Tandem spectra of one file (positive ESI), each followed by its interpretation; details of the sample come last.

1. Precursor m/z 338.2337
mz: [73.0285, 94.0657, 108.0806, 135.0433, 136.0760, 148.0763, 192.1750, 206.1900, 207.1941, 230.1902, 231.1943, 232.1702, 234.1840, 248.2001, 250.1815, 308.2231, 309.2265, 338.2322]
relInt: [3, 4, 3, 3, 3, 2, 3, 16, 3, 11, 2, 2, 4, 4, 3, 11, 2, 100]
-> Tentative composition C19H32NO4+. Estimated probability 0.76. Retention time: 8.4 min.
Peak formulas, by exact mass: 73.0285: C3H5O2+ | 94.0657: C6H8N+ | 108.0806: C7H10N+ | 135.0433: C8H7O2+ | 136.0760: C8H10NO+ | 148.0763: C9H10NO+ | 192.1750: C13H22N+ | 206.1900: C14H24N+ | 230.1902: C16H24N+ | 232.1702: C15H22NO+ | 248.2001: C16H26NO+ loss of C3H6O3 | 308.2231: C18H30NO3+ loss of CH2O | 338.2322: C19H32NO4+ (precursor)

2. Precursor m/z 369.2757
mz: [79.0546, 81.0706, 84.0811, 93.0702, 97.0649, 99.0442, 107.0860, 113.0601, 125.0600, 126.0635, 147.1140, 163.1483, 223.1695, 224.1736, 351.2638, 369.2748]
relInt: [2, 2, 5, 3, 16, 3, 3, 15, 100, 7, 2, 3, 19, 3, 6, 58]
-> C20H37N2O4+; most likely C20H36N2O4 as [M+H]+. No structure assigned. Estimated probability 0.77. Retention time: 8.4 min.
Peak formulas, by exact mass: 84.0811: C5H10N+ | 97.0649: C6H9O+ | 113.0601: C6H9O2+ | 125.0600: C7H9O2+ | 223.1695: C14H23O2+ | 351.2638: C20H35N2O3+ loss of H2O | 369.2748: C20H37N2O4+ (precursor)

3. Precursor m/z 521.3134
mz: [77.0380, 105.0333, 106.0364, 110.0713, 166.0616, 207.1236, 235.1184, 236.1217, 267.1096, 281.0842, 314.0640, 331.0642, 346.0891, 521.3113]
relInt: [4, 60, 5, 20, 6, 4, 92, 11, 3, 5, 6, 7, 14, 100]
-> Not annotated. Retention time: 8.8 min.

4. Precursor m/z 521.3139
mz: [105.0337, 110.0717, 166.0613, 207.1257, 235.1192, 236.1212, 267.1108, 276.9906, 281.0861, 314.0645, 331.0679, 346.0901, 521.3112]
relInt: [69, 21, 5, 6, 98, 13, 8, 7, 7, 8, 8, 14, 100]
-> Unassigned. Retention time: 9.0 min.

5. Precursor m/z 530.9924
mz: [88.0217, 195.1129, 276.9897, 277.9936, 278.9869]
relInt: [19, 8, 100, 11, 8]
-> Not annotated. Retention time: 9.0 min.

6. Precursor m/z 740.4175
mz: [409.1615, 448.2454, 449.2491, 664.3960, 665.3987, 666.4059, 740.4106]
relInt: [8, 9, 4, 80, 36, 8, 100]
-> No annotation. Retention time: 9.2 min.

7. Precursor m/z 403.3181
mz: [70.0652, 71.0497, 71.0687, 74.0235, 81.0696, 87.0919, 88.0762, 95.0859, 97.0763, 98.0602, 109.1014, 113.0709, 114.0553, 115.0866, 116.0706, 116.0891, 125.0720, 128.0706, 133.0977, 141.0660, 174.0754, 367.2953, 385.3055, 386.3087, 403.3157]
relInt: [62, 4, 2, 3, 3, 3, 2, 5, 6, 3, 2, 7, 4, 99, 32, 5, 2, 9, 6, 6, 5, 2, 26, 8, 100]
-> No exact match. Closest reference: FA 16:1 amide of ornithine ([M+H]+ 369.3112), shifted by +34.0055 (+H2O2). (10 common, 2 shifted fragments) Likely C21H42N2O5, observed as [M+H]+. Probably two hydroxyls across a double bond; the site is not known. Treat the relationship as a lead only. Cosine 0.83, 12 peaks. Retention time: 10.0 min.
Peak formulas, by exact mass: 70.0652: C4H8N+ | 71.0497: C4H7O+ | 81.0696: C6H9+ | 87.0919: C4H11N2+ | 95.0859: C7H11+ | 97.0763: C5H9N2+ | 98.0602: C5H8NO+ | 109.1014: C8H13+ | 115.0866: C5H11N2O+ | 116.0706: C5H10NO2+ | 133.0977: C5H13N2O2+ | 367.2953: C21H39N2O3+ loss of 2 H2O | 385.3055: C21H41N2O4+ loss of H2O | 403.3157: C21H43N2O5+ (precursor)

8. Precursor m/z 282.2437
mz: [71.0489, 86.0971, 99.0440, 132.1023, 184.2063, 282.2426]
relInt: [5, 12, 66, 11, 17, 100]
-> Tentative composition C17H32NO2+. Estimated probability 0.87. Retention time: 10.4 min.
Peak formulas, by exact mass: 71.0489: C4H7O+ | 86.0971: C5H12N+ | 99.0440: C5H7O2+ | 132.1023: C6H14NO2+ | 184.2063: C12H26N+ loss of C5H6O2 | 282.2426: C17H32NO2+ (precursor)

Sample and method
Sample origin: Burkholderia
Instrument: impact
This injection: medium: LB; extract: solid-phase extraction; time: 48 h; strain: Burkholderia multivorans CF-1
Project: Burkholderia trimethoprim LB
Tags: Burkholderia, Trimethoprim
